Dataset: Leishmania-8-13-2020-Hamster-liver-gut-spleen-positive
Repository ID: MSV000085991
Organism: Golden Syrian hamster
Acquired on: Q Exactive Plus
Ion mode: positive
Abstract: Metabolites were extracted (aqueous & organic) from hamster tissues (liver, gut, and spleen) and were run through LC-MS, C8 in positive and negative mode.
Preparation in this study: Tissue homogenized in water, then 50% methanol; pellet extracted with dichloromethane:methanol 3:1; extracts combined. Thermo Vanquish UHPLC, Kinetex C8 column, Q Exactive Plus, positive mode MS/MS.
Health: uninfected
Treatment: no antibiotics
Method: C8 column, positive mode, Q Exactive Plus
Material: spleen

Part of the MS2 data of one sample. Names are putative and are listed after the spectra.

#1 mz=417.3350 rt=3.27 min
over 20%:
417.3370 [C27H45O3+ (precursor)] 95.0859 [C7H11+] 119.0857 [C9H11+] 399.3250 [C27H43O2+ (loss of H2O)] 81.0704 [C6H9+] 107.0857 [C8H11+] 105.0701 [C8H9+] 69.0706 [C5H9+] 315.3045 [C23H39+] 93.0703 [C7H9+] 145.1009 [C11H13+] 109.1013 [C8H13+] 57.0706 [C4H9+] 121.1010 [C9H13+] 83.0858 [C6H11+] 55.0550 [C4H7+] 67.0548 [C5H7+]
5 to 20%:
91.0544 [C7H7+] 184.0732 120.0892 131.0856 [C10H11+] 191.1069 [C12H15O2+] 147.1169 [C11H15+] 133.1011 [C10H13+] 71.0861 [C5H11+] 135.1169 [C10H15+] 79.0547 [C6H7+] 159.1167 [C12H15+] 97.1014 [C7H13+] 123.1167 [C9H15+] 173.1325 [C13H17+] 161.1322 [C12H17+] 149.1324 [C11H17+] 155.0702 [C8H11O3+] 185.1326 [C14H17+] 86.0969
#2 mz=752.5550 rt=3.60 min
over 20%:
361.2736 [C23H37O3+] 184.0733 [C5H15NO4P+] 67.0548 [C5H7+] 611.5400 [C41H71O3+] 81.0703 [C6H9+] 91.0546 [C7H7+] 69.0705 [C5H9+] 79.0547 [C6H7+] 95.0858 [C7H11+] 55.0550 [C4H7+] 93.0701 [C7H9+] 389.3047 [C25H41O3+] 57.0706 [C4H9+] 83.0860 [C6H11+] 105.0701 [C8H9+] 86.0968 [C5H12N+] 392.2913 [C24H40O4+•] 97.1014 [C7H13+] 119.0856 [C9H11+] 71.0861 [C5H11+] 107.0856 [C8H11+] 121.1011 [C9H13+] 57.0341 [C3H5O+] 109.1014 [C8H13+]
5 to 20%:
124.9998 [C2H6O4P+] 131.0855 [C10H11+] 117.0701 [C9H9+] 133.1012 [C10H13+] 364.2612 [C18H39NO4P+] 97.0653 [C6H9O+] 147.1172 [C11H15+] 294.3157 [C20H40N+] 203.1800 [C15H23+] 135.1172 [C10H15+] 362.2761 363.2817
#3 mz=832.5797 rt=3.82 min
over 20%:
184.0732 [C5H15NO4P+] 86.0968 [C5H12N+] 124.9998 [C2H6O4P+]
5 to 20%:
60.0815 [C3H10N+]
up to 5%:
98.9845 71.0735 104.1073 773.5018 832.5843 [C48H83NO8P+ (precursor)] 146.9814
#4 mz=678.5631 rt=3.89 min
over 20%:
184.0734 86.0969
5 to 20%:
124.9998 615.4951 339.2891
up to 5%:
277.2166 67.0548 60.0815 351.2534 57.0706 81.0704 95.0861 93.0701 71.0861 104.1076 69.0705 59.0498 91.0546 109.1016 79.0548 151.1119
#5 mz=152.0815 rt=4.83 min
over 20%:
110.0715 [C5H8N3+ (loss of C2H2O)] 111.0203 122.0714 [C6H8N3+ (loss of CH2O)] 152.0820 [C7H10N3O+ (precursor)] 88.0047 97.0098 83.0608 [C4H7N2+ (loss of C3H3NO)] 97.0765 [C5H9N2+ (loss of C2HNO)]
5 to 20%:
111.0552 [C5H7N2O+ (loss of C2H3N)] 109.0763 [C6H9N2+ (loss of HNCO)] 115.9640 56.0501 [C3H6N+ (loss of C4H4N2O)] 134.0714 [C7H8N3+ (loss of H2O)] 124.0872 [C6H10N3+ (loss of CO)] 111.0915 93.0448 [C5H5N2+ (loss of C2H5NO)] 69.0454 [C3H5N2+ (loss of C4H5NO)] 95.0609 [C5H7N2+ (loss of C2H3NO)] 81.0452 [C4H5N2+ (loss of C3H5NO)] 120.0259 107.0495 133.9749 70.0657 [C4H8N+ (loss of C3H2N2O)] 96.0812 [C6H10N+ (loss of CN2O)] 68.0501 [C4H6N+ (loss of C3H4N2O)] 134.0602 69.9933 82.0658 [C5H8N+ (loss of C2H2N2O)] 138.9805 125.0707 [C6H9N2O+ (loss of HCN)] 135.0917 54.0345 [C3H4N+ (loss of C4H6N2O)] 94.0654 [C6H8N+ (loss of CH2N2O)]
up to 5%:
124.0509 [C5H6N3O+ (loss of C2H4)] 124.0760 79.0548 [C6H7+ (loss of CH3N3O)]
#6 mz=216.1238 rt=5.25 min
over 20%:
216.1246 [C11H14N5+ (precursor)] 134.0712 [C7H8N3+ (loss of C4H6N2)] 175.0977 [C9H11N4+ (loss of C2H3N)]
5 to 20%:
107.0605 [C6H7N2+] 176.1056 [C9H12N4+•] 93.0451 [C5H5N2+] 100.1124 71.0443 81.0455 [C4H5N2+] 95.0608 [C5H7N2+] 73.8856 159.8919
#7 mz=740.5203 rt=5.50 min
over 20%:
599.5020 [C39H67O4+] 57.0706 [C4H9+] 95.0860 [C7H11+] 313.2729 [C19H37O3+] 67.0549 [C5H7+] 81.0705 [C6H9+] 164.0080
5 to 20%:
71.0861 [C5H11+] 55.0550 [C4H7+] 120.9660 79.0549 [C6H7+] 86.0968 [C5H12N+] 69.0704 [C5H9+] 91.0545 [C7H7+] 681.4830 93.0704 [C7H9+] 105.0704 [C8H9+] 109.1016 [C8H13+] 83.0860 [C6H11+] 85.1018 [C6H13+] 119.0858 [C9H11+] 97.1014 [C7H13+] 107.0860 [C8H11+] 146.9819 697.4772 131.0859 [C10H11+]
up to 5%:
203.1797 [C15H23+] 184.0738 [C5H15NO4P+] 57.0342 [C3H5O+] 133.1013 [C10H13+] 123.1173 121.1018 536.8407 553.7208 553.9630 681.3781

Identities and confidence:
1 (417.3350): The ion is best explained as C27H45O3+.
2 (752.5550): The ion is C43H79NO7P+. Class: Glycerophospholipids.
3 (832.5797): [M+H]+ of PC 40:7, C48H82NO8P.
4 (678.5631): No annotation.
5 (152.0815): The ion is C7H10N3O+.
6 (216.1238): The ion is C11H14N5+.
7 (740.5203): Ion C41H75NO8P+, likely [M+H]+ of C41H74NO8P; structure open. Class: Glycerophospholipids.
